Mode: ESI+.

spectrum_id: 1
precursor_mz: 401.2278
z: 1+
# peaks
moz:223.1440 | y:32
moz:227.1754 | y:19
moz:237.1599 | y:25
moz:241.1548 | y:39
moz:242.1387 | y:38
moz:245.1860 | y:165 | assignment:C12H25N2O3+
moz:255.1703 | y:41 | assignment:C13H23N2O3+
moz:256.1544 | y:47 | assignment:C13H22NO4+
moz:259.2018 | y:187 | assignment:C13H27N2O3+
moz:273.1808 | y:38
moz:337.2121 | y:26
moz:339.2279 | y:17
moz:351.1916 | y:101 | assignment:C18H27N2O5+
moz:369.2021 | y:169 | assignment:C18H29N2O6+
moz:369.2384 | y:122
moz:383.2177 | y:999 | assignment:C19H31N2O6+
ID: Ion C19H33N2O7+, likely [M+H]+ of C19H32N2O7; structure open. Observed at 42.1 min.

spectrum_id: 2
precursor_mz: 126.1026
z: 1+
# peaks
moz:56.0496 | y:94 | assignment:C3H6N+
moz:71.0604 | y:233 | assignment:C3H7N2+
moz:81.0448 | y:104 | assignment:C4H5N2+
moz:83.0107 | y:66
moz:83.0603 | y:184 | assignment:C4H7N2+
moz:84.9601 | y:74
moz:85.0758 | y:163 | assignment:C4H9N2+
moz:90.8593 | y:79
moz:92.1274 | y:71
moz:98.0712 | y:317 | assignment:C4H8N3+
moz:99.0552 | y:364
moz:99.0917 | y:102 | assignment:C5H11N2+
moz:103.1101 | y:72
moz:109.0397 | y:189
moz:109.0760 | y:999 | assignment:C6H9N2+
moz:114.9609 | y:67
moz:120.0241 | y:85
ID: Ion C6H12N3+, likely [M+H]+ of C6H11N3; structure open. Observed at 17.4 min.

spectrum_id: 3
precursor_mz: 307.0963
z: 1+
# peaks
moz:121.0284 | y:937 | assignment:C7H5O2+
moz:201.1022 | y:18
moz:213.0547 | y:999 | assignment:C13H9O3+
moz:278.0814 | y:25
moz:298.0842 | y:15
moz:307.0964 | y:490 | assignment:precursor
ID: Ion C19H15O4+, likely [M+H]+ of C19H14O4; structure open. Observed at 67.0 min.

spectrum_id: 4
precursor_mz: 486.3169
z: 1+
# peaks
moz:210.1490 | y:44 | assignment:C12H20NO2+
moz:227.1754 | y:25
moz:228.1594 | y:21
moz:242.1387 | y:26
moz:245.1860 | y:88 | assignment:C12H25N2O3+
moz:337.2122 | y:424 | assignment:C18H29N2O4+
moz:340.2595 | y:24
moz:341.2437 | y:22
moz:355.2227 | y:569 | assignment:C18H31N2O5+
moz:358.2698 | y:21
moz:450.2959 | y:46 | assignment:C24H40N3O5+
moz:468.3066 | y:999 | assignment:C24H42N3O6+
ID: Ion C24H44N3O7+, likely [M+H]+ of C24H43N3O7; structure open. Observed at 39.6 min.
Structure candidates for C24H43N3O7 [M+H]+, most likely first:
- 37% O=C(O)CCCCCNC(=O)CCCCCNC(=O)CCCCCNC(=O)CCCCC(=O)O
- 63% none of these

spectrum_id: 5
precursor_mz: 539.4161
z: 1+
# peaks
moz:168.1752 | y:18 | assignment:C11H22N+
moz:209.1656 | y:24 | assignment:C12H21N2O+
moz:210.1497 | y:37 | assignment:C12H20NO2+
moz:226.1924 | y:7 | assignment:C12H24N3O+
moz:227.1765 | y:10 | assignment:C12H23N2O2+
moz:228.1603 | y:8 | assignment:C12H22NO3+
moz:245.1868 | y:8 | assignment:C12H25N2O3+
moz:277.2282 | y:6
moz:294.2553 | y:12
moz:295.2391 | y:36 | assignment:C17H31N2O2+
moz:336.2292 | y:15 | assignment:C18H30N3O3+
moz:337.2133 | y:36 | assignment:C18H29N2O4+
moz:343.3080 | y:10 | assignment:C18H39N4O2+
moz:394.3444 | y:18
moz:411.3709 | y:116
moz:435.3347 | y:20 | assignment:C24H43N4O3+
moz:453.3452 | y:55
moz:471.3557 | y:159 | assignment:C24H47N4O5+
moz:503.3974 | y:23 | assignment:C29H51N4O3+
moz:521.1002 | y:12
moz:521.4082 | y:97 | assignment:C29H53N4O4+
moz:539.4186 | y:999 | assignment:precursor
ID: Ion C29H55N4O5+, likely [M+H]+ of C29H54N4O5; structure open. Observed at 38.4 min.

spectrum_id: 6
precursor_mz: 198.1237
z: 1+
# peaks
moz:72.0830 | y:19
moz:85.0975 | y:18
moz:92.1112 | y:15
moz:95.8564 | y:18
moz:106.8963 | y:17
moz:111.0918 | y:30
moz:117.9953 | y:24
moz:120.0238 | y:28
moz:126.1028 | y:24
moz:127.1026 | y:17
moz:144.0759 | y:17
moz:153.1023 | y:999 | assignment:C8H13N2O+
moz:153.9117 | y:36
moz:154.0975 | y:118 | assignment:C7H12N3O+
moz:154.1339 | y:26
moz:169.9300 | y:509
moz:170.1539 | y:41
moz:170.9141 | y:71
moz:177.9353 | y:31
moz:179.9511 | y:17
moz:180.1499 | y:39
moz:180.9350 | y:64
moz:181.0975 | y:44 | assignment:C9H13N2O2+
moz:181.9179 | y:32
moz:182.0093 | y:20
moz:185.9008 | y:29
moz:193.9301 | y:90
moz:195.9456 | y:153
ID: Composition C9H16N3O2+; not identified further. Observed at 23.4 min.

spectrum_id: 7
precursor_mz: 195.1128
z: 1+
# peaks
moz:109.0283 | y:43 | assignment:C6H5O2+
moz:125.0472 | y:26
moz:126.0549 | y:18
moz:136.0756 | y:16
moz:150.0913 | y:36
moz:152.0707 | y:60 | assignment:C8H10NO2+
moz:154.0863 | y:999 | assignment:C8H12NO2+
moz:167.1179 | y:121 | assignment:C9H15N2O+
moz:168.1020 | y:212 | assignment:C9H14NO2+
moz:177.1022 | y:20
moz:178.0862 | y:31
moz:195.1128 | y:53 | assignment:precursor
ID: Composition C10H15N2O2+; not identified further. Observed at 37.8 min.

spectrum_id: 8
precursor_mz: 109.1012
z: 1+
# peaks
moz:55.0712 | y:69
moz:67.0542 | y:999 | assignment:C5H7+
moz:78.1065 | y:76
moz:81.0698 | y:546 | assignment:C6H9+
moz:106.8528 | y:67
ID: Composition C8H13+; not identified further. Observed at 27.8 min.

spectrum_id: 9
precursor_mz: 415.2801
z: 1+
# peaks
moz:210.1489 | y:32
moz:227.1754 | y:37
moz:228.1595 | y:36
moz:242.1750 | y:34
moz:256.1907 | y:31
moz:259.2016 | y:14
moz:337.2121 | y:483 | assignment:C18H29N2O4+
moz:369.2383 | y:999 | assignment:C19H33N2O5+
moz:383.2153 | y:13
moz:383.2540 | y:773 | assignment:C20H35N2O5+
moz:397.2697 | y:86 | assignment:C21H37N2O5+
ID: Ion C21H39N2O6+, likely [M+H]+ of C21H38N2O6; structure open. Likely class: Fatty Acyls. Observed at 54.2 min.

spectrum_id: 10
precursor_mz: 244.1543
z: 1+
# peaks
moz:78.0813 | y:11
moz:84.0807 | y:139 | assignment:C5H10N+
moz:108.1147 | y:11
moz:137.0708 | y:14
moz:143.0704 | y:18
moz:164.0429 | y:11
moz:169.8345 | y:11
moz:182.1168 | y:14
moz:194.1177 | y:59 | assignment:C11H16NO2+
moz:209.1655 | y:14
moz:209.7709 | y:11
moz:210.1487 | y:26
moz:211.1525 | y:21
moz:212.1282 | y:653 | assignment:C11H18NO3+
moz:212.1556 | y:120
moz:226.1438 | y:999 | assignment:C12H20NO3+
moz:227.1770 | y:15
moz:227.1840 | y:23
moz:234.0410 | y:11
ID: Composition C12H22NO4+; not identified further. Observed at 49.3 min.

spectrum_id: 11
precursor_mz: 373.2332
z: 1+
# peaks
moz:227.1754 | y:14
moz:228.1748 | y:32
moz:245.2012 | y:55 | assignment:C16H25N2+
moz:337.2122 | y:226 | assignment:C18H29N2O4+
moz:355.2227 | y:999 | assignment:C18H31N2O5+
ID: Ion C18H33N2O6+, likely [M+H]+ of C18H32N2O6; structure open. Observed at 38.2 min.
Structure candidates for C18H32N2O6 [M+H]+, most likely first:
- 23% O=C(O)CCCCC(=O)NCCCCCCNC(=O)CCCCC(=O)O
- 13% O=C(O)CCCCCNC(=O)CCCCCNC(=O)CCCCC(=O)O (in silico)
- 64% none of these

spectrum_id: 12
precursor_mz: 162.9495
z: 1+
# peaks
moz:50.0320 | y:16
moz:52.9103 | y:15
moz:53.9351 | y:20
moz:70.8858 | y:15
moz:71.0619 | y:14
moz:86.9886 | y:15
moz:105.0335 | y:34
moz:107.0857 | y:29
moz:107.9443 | y:17
moz:119.9444 | y:995 | assignment:C2H3BrN+
moz:120.0236 | y:365
moz:121.0647 | y:127
moz:121.9715 | y:23
moz:135.0443 | y:30
moz:135.0805 | y:30
moz:144.0038 | y:20
moz:144.9463 | y:28
moz:145.0645 | y:55
moz:145.9236 | y:999 | assignment:C3HBrNO+
ID: Ion C3H4BrN2O+, likely [M+H]+ of C3H3BrN2O; structure open. Observed at 10.6 min.
Structure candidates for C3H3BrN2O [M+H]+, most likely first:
- 4% 4-bromo-1,2-oxazol-5-amine, Nc1oncc1Br
- 4% 2-bromo-2-cyanoacetamide, N#CC(Br)C(N)=O
- 4% 3-bromo-1,2-oxazol-5-amine, Nc1cc(Br)no1
- 88% none of these

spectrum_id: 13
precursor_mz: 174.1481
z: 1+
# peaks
moz:81.0698 | y:14
moz:98.0964 | y:297 | assignment:C6H12N+
moz:114.0914 | y:39
moz:116.1071 | y:270 | assignment:C6H14NO+
moz:120.0238 | y:26
moz:138.1278 | y:92 | assignment:C9H16N+
moz:156.0742 | y:15
moz:156.1035 | y:13
moz:156.1383 | y:999 | assignment:C9H18NO+
moz:174.1489 | y:307 | assignment:precursor
ID: Composition C9H20NO2+; not identified further. Observed at 12.6 min.

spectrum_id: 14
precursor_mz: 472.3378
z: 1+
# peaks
moz:209.1649 | y:14
moz:210.1489 | y:32
moz:227.1755 | y:10
moz:228.1596 | y:27
moz:245.1861 | y:100 | assignment:C12H25N2O3+
moz:336.2282 | y:17
moz:337.2122 | y:126
moz:344.2908 | y:18
moz:355.2228 | y:175 | assignment:C18H31N2O5+
moz:435.3333 | y:11
moz:436.3172 | y:303 | assignment:C24H42N3O4+
moz:453.3438 | y:34
moz:454.3274 | y:999 | assignment:C24H44N3O5+
ID: Ion C24H46N3O6+, likely [M+H]+ of C24H45N3O6; structure open. Observed at 39.3 min.

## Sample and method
Source given for the study: environmental samples
Acquired on: LTQ Orbitrap Velos Pro
Preparation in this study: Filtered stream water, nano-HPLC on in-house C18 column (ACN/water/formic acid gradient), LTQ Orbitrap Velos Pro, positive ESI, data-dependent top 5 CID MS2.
Sample: material: stream water; treatment: DBNPA biocide; health: hydraulic fracturing impacted; setting: Alex Branch stream; microcosm type: abiotic; time: day 21
Dataset: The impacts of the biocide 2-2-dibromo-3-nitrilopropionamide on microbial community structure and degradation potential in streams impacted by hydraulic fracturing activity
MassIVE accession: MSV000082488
